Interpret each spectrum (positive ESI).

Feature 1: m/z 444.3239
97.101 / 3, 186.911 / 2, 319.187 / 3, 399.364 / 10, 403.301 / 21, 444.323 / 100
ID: The ion is C29H43NNaO+. Another ion of the same compound would help confirm this. It comes off at 482 s.
Annotated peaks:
444.323 = precursor
403.301 = C29H39O+
97.101 = C7H13+

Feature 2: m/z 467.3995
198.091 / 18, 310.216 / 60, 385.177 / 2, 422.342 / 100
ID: The ion is C31H51N2O+. It comes off at 480 s.
Annotated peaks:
422.342 = C29H44NO+
310.216 = C21H28NO+
198.091 = C13H12NO+

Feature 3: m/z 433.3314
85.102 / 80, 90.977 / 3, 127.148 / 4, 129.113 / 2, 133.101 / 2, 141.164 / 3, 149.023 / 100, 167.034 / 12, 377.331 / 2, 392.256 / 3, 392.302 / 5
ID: C27H45O4+; most likely C27H44O4 as [M+H]+. No structure assigned. It comes off at 502 s.
Annotated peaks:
167.034 = C8H7O4+
149.023 = C8H5O3+
127.148 = C9H19+
85.102 = C6H13+

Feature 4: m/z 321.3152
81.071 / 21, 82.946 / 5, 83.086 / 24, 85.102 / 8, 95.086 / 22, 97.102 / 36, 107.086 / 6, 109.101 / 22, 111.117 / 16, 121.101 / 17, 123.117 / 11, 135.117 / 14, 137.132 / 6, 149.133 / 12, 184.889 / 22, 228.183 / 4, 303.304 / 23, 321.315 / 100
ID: The ion is C22H41O+. Class: Fatty Acyls. May be an in-source fragment. It comes off at 484 s.
Annotated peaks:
321.315 = precursor
303.304 = C22H39+
149.133 = C11H17+
137.132 = C10H17+
135.117 = C10H15+
123.117 = C9H15+
121.101 = C9H13+
111.117 = C8H15+
109.101 = C8H13+
107.086 = C8H11+
97.102 = C7H13+
95.086 = C7H11+
85.102 = C6H13+
83.086 = C6H11+
81.071 = C6H9+

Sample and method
Organisms in the study include: Streptomyces, Micromonospora, Actinomadura, Verrucosispora
Acquired on: Q Exactive
Study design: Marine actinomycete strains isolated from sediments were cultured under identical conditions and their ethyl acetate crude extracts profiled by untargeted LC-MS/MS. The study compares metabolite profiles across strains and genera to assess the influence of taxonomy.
Run details: extract: ethyl acetate; medium: medium A1; strain: PTE-031; method: Q Exactive, C18, positive mode; time: 7 days; material: bacterial culture crude extract
Dataset: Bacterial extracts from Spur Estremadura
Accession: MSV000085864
